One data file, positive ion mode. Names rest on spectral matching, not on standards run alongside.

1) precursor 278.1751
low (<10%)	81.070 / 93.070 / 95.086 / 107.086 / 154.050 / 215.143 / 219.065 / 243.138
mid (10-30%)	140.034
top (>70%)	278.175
Likely formula C16H23NO3 ([M+H]+, ion C16H24NO3+). (p = 0.91). RT 4.4 min.
Peak formulas, by exact mass: 278.175 = C16H24NO3+ (precursor) | 243.138 = C16H19O2+ | 215.143 = C15H19O+ | 154.050 = C7H8NO3+ | 140.034 = C6H6NO3+ | 107.086 = C8H11+ | 95.086 = C7H11+ | 93.070 = C7H9+ | 81.070 = C6H9+
Chance of each structure for C16H23NO3 [M+H]+: Cordypyridone B, C=CC1(C)CC(C)CC(C)C1c1c(O)ccn(O)c1=O: 0.17 | CC1CC(C)C2c3c(ccn(O)c3=O)OC(C)C2(C)C1: 0.08 | Asperpyridone A, COn1ccc2c(c1=O)C1C(C)CC(C)CC1C(C)O2: 0.04 | Hypocrellutin A, CC1CC(C)C2c3c(ccn(O)c3=O)OC(C)(C1)C2C: 0.04 | Methyl pyridoxatin, C=CC1CC(C)CC(C)C1c1c(O)ccn(OC)c1=O: 0.03 | other: 0.64

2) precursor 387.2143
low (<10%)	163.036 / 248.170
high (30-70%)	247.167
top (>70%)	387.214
Likely formula C21H32O5 ([M+Na]+, ion C21H32NaO5+). (p = 0.98). RT 4.6 min.
Peak formulas, by exact mass: 387.214 = C21H32NaO5+ (precursor) | 247.167 = C14H24NaO2+ | 163.036 = C7H8NaO3+
Chance of each structure for C21H32O5 [M+Na]+: Talarolutin B, CC1CC(=O)C2=C(O1)OC1(C)CCC3C(C)(C)C(O)CC(O)C3(C)C1C2: 0.22 | Tricycloalternarene 6a, CC(CCC(O)C(C)(C)O)C1=CCC2(C)OC3=C(CC12)C(=O)CCC3O: 0.11 | Tricycloalternarene E, CC(CO)CCCC(C)C1=CCC2(C)OC3=C(CC12O)C(=O)C(O)CC3: 0.11 | Tricycloalternarene 6b, CC(CCC(O)C(C)(C)O)C1=CCC2(C)OC3=C(CC12)C(=O)C(O)CC3: 0.08 | other: 0.48

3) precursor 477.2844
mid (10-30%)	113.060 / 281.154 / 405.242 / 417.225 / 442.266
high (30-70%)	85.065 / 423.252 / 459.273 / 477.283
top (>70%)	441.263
The ion is C27H41O7+. (p = 1.00). RT 4.5 min.
Peak formulas, by exact mass: 477.283 = C27H41O7+ (precursor) | 459.273 = C27H39O6+ | 441.263 = C27H37O5+ | 423.252 = C27H35O4+ | 405.242 = C27H33O3+ | 113.060 = C6H9O2+ | 85.065 = C5H9O+

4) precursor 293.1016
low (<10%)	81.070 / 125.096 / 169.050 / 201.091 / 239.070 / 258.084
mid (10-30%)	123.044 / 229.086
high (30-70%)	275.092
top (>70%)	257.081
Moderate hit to Altenuene, COc1cc(O)c2c(c1)C1=CC(O)C(O)CC1(C)OC2=O; C15H16O6 as [M+H]+. The formula is firmer than the structure. Class: Benzopyrans. RT 4.6 min.
Peak formulas, by exact mass: 275.092 = C15H15O5+ | 257.081 = C15H13O4+ | 239.070 = C15H11O3+ | 229.086 = C14H13O3+ | 201.091 = C13H13O2+

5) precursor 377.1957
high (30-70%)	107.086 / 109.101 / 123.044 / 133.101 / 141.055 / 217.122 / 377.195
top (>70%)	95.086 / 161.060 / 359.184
The ion is C21H29O6+. (p = 1.00). RT 4.6 min.
Peak formulas, by exact mass: 377.195 = C21H29O6+ (precursor) | 359.184 = C21H27O5+ | 217.122 = C14H17O2+ | 161.060 = C10H9O2+ | 141.055 = C7H9O3+ | 133.101 = C10H13+ | 123.044 = C7H7O2+ | 109.101 = C8H13+ | 107.086 = C8H11+ | 95.086 = C7H11+

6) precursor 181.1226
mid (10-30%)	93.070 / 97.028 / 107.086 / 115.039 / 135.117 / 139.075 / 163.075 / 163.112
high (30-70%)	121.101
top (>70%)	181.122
The ion is C11H17O2+. (p = 1.00). RT 4.6 min.
Peak formulas, by exact mass: 181.122 = C11H17O2+ (precursor) | 163.112 = C11H15O+ | 139.075 = C8H11O2+ | 135.117 = C10H15+ | 107.086 = C8H11+ | 97.028 = C5H5O2+ | 93.070 = C7H9+
Chance of each structure for C11H16O2 [M+H]+: Dihydroactinidiolide, CC1(C)CCCC2(C)OC(=O)C=C12: 0.16 | Norecasantalic acid, CC1(CC(=O)O)C2CC3C(C2)C31C: 0.03 | CC1=C(C)C2(C)CC(=O)OC2(C)C1: 0.03 | other: 0.78

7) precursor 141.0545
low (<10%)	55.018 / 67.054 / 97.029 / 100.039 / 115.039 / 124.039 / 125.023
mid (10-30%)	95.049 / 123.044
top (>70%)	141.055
The ion is C7H9O3+. (p = 1.00). RT 4.7 min.
Peak formulas, by exact mass: 141.055 = C7H9O3+ (precursor) | 125.023 = C6H5O3+ | 123.044 = C7H7O2+ | 115.039 = C5H7O3+ | 97.029 = C5H5O2+ | 95.049 = C6H7O+ | 67.054 = C5H7+ | 55.018 = C3H3O+

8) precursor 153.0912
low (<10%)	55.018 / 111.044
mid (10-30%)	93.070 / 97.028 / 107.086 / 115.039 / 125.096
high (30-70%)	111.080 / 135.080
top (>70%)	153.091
The ion is C9H13O2+. (p = 1.00). RT 4.4 min.
Peak formulas, by exact mass: 153.091 = C9H13O2+ (precursor) | 135.080 = C9H11O+ | 125.096 = C8H13O+ | 111.080 = C7H11O+ | 111.044 = C6H7O2+ | 107.086 = C8H11+ | 97.028 = C5H5O2+ | 93.070 = C7H9+ | 55.018 = C3H3O+

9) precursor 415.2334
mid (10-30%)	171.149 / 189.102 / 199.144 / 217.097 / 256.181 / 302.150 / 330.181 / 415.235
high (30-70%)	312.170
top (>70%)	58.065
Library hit: Tentoxin; C22H30N4O4; [M+H]+; CC(C)CC1NC(=O)C(C)N(C)C(=O)CNC(=O)C(=Cc2ccccc2)N(C)C1=O. Isomers are not excluded. Belongs to Organic acids and derivatives > Carboxylic acids and derivatives. RT 4.5 min.
Peak formulas, by exact mass: 415.235 = C22H31N4O4+ (precursor) | 330.181 = C18H24N3O3+ | 312.170 = C18H22N3O2+ | 302.150 = C16H20N3O3+ | 256.181 = C16H22N3+ | 217.097 = C12H13N2O2+ | 199.144 = C10H19N2O2+ | 189.102 = C11H13N2O+ | 171.149 = C9H19N2O+ | 58.065 = C3H8N+

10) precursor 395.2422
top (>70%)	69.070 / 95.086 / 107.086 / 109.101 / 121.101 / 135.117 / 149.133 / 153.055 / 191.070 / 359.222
Likely formula C22H34O6 ([M+H]+, ion C22H35O6+). (p = 0.85). RT 4.7 min.
Peak formulas, by exact mass: 359.222 = C22H31O4+ | 191.070 = C11H11O3+ | 153.055 = C8H9O3+ | 149.133 = C11H17+ | 135.117 = C10H15+ | 109.101 = C8H13+ | 107.086 = C8H11+ | 95.086 = C7H11+ | 69.070 = C5H9+

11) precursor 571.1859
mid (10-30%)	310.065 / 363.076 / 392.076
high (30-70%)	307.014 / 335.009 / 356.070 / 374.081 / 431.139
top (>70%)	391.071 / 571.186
Level 4: C25H24F2N8O6 | [M+H]+. RT 4.7 min.
Peak formulas, by exact mass: 571.186 = C25H25F2N8O6+ (precursor) | 356.070 = C15H8F2N7O2+

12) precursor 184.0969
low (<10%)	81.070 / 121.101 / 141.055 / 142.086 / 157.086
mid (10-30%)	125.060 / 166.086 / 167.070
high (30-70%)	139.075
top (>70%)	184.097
Likely formula C9H13NO3 ([M+H]+, ion C9H14NO3+). (p = 0.92). RT 4.6 min.
Peak formulas, by exact mass: 184.097 = C9H14NO3+ (precursor) | 167.070 = C9H11O3+ | 166.086 = C9H12NO2+ | 157.086 = C8H13O3+ | 142.086 = C7H12NO2+ | 141.055 = C7H9O3+ | 139.075 = C8H11O2+ | 125.060 = C7H9O2+ | 81.070 = C6H9+
Chance of each structure for C9H13NO3 [M+H]+: 3-Aipta, CC(=O)C1=C(O)C(C(C)C)NC1=O: 0.15 | other: 0.85

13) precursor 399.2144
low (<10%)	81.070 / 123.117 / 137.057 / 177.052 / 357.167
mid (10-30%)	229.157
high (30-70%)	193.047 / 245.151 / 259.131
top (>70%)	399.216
Likely formula C22H32O5 ([M+Na]+, ion C22H32NaO5+). (p = 0.95). RT 4.6 min.
Peak formulas, by exact mass: 399.216 = C22H32NaO5+ (precursor) | 357.167 = C19H26NaO5+ | 259.131 = C14H20NaO3+ | 245.151 = C14H22NaO2+ | 229.157 = C14H22NaO+ | 193.047 = C8H10NaO4+ | 177.052 = C8H10NaO3+ | 137.057 = C6H10NaO2+ | 123.117 = C9H15+ | 81.070 = C6H9+

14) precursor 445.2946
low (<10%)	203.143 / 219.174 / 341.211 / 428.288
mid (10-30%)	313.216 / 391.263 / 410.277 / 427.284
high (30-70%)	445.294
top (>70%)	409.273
The ion is C27H41O5+. (p = 1.00). RT 4.5 min.
Peak formulas, by exact mass: 445.294 = C27H41O5+ (precursor) | 427.284 = C27H39O4+ | 409.273 = C27H37O3+ | 391.263 = C27H35O2+ | 341.211 = C22H29O3+ | 313.216 = C21H29O2+ | 219.174 = C15H23O+ | 203.143 = C14H19O+

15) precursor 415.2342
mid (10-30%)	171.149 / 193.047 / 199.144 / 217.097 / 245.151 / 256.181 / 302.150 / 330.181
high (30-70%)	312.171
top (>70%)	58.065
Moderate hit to Tentoxin, CC(C)CC1NC(=O)C(C)N(C)C(=O)CNC(=O)C(=Cc2ccccc2)N(C)C1=O; C22H30N4O4 as [M+H]+. The formula is firmer than the structure. RT 4.7 min.
Peak formulas, by exact mass: 330.181 = C18H24N3O3+ | 312.171 = C18H22N3O2+ | 302.150 = C16H20N3O3+ | 256.181 = C16H22N3+ | 217.097 = C12H13N2O2+ | 199.144 = C10H19N2O2+ | 171.149 = C9H19N2O+ | 58.065 = C3H8N+

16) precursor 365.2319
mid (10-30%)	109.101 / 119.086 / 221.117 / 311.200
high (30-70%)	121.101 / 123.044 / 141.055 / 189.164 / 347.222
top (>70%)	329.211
The ion is C21H33O5+. (p = 1.00). RT 4.5 min.
Peak formulas, by exact mass: 347.222 = C21H31O4+ | 329.211 = C21H29O3+ | 311.200 = C21H27O2+ | 221.117 = C13H17O3+ | 189.164 = C14H21+ | 141.055 = C7H9O3+ | 123.044 = C7H7O2+ | 119.086 = C9H11+ | 109.101 = C8H13+

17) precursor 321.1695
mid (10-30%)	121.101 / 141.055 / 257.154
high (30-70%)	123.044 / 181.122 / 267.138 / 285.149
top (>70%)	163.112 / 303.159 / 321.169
Likely formula C18H24O5 ([M+H]+, ion C18H25O5+). (p = 0.97). RT 4.7 min.
Peak formulas, by exact mass: 321.169 = C18H25O5+ (precursor) | 303.159 = C18H23O4+ | 285.149 = C18H21O3+ | 267.138 = C18H19O2+ | 257.154 = C17H21O2+ | 181.122 = C11H17O2+ | 163.112 = C11H15O+ | 141.055 = C7H9O3+ | 123.044 = C7H7O2+
Chance of each structure for C18H24O5 [M+H]+: CC12CCC3C(CCC4(O)C(O)C(=O)C=CC34O)C1CCC2=O: 0.04 | Tricycloalternarene L, CC(CCC(=O)O)C1=CCC2(C)OC3=C(CC12)C(=O)CCC3O: 0.03 | Tricycloalternarene a, CC(CCC(=O)O)C1=CCC2(C)OC3=C(CC12)C(=O)C(O)CC3: 0.03 | other: 0.90

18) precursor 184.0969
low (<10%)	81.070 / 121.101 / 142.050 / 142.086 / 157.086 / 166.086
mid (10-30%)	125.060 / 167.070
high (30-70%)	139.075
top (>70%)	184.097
Likely formula C9H13NO3 ([M+H]+, ion C9H14NO3+). (p = 0.93). RT 4.4 min.
Peak formulas, by exact mass: 184.097 = C9H14NO3+ (precursor) | 167.070 = C9H11O3+ | 166.086 = C9H12NO2+ | 157.086 = C8H13O3+ | 142.086 = C7H12NO2+ | 142.050 = C6H8NO3+ | 139.075 = C8H11O2+ | 125.060 = C7H9O2+ | 81.070 = C6H9+
Chance of each structure for C9H13NO3 [M+H]+: 3-Aipta, CC(=O)C1=C(O)C(C(C)C)NC1=O: 0.15 | other: 0.85

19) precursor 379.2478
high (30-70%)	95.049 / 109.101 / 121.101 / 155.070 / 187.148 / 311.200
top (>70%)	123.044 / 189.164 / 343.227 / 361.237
The ion is C22H35O5+. Class: Prenol lipids. (p = 1.00). RT 4.6 min.
Peak formulas, by exact mass: 361.237 = C22H33O4+ | 343.227 = C22H31O3+ | 311.200 = C21H27O2+ | 189.164 = C14H21+ | 187.148 = C14H19+ | 155.070 = C8H11O3+ | 123.044 = C7H7O2+ | 109.101 = C8H13+ | 95.049 = C6H7O+

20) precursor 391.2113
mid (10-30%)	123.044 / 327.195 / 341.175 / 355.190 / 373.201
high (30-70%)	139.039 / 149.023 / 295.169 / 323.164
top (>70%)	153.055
The ion is C22H31O6+. Class: Prenol lipids. (p = 1.00). RT 4.6 min.
Peak formulas, by exact mass: 373.201 = C22H29O5+ | 355.190 = C22H27O4+ | 341.175 = C21H25O4+ | 327.195 = C21H27O3+ | 323.164 = C21H23O3+ | 295.169 = C20H23O2+ | 153.055 = C8H9O3+ | 149.023 = C8H5O3+ | 139.039 = C7H7O3+ | 123.044 = C7H7O2+

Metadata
Sample origin: Alternaria
Acquired on: Q Exactive
Preparation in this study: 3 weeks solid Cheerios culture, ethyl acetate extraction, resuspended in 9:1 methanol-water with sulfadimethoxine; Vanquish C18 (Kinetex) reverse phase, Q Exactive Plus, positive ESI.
Time: 3 weeks
Material: fungal culture extract
Extract: ethyl acetate
Method: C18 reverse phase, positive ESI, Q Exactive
Study: Chemical and Genetic Fungal Diversity
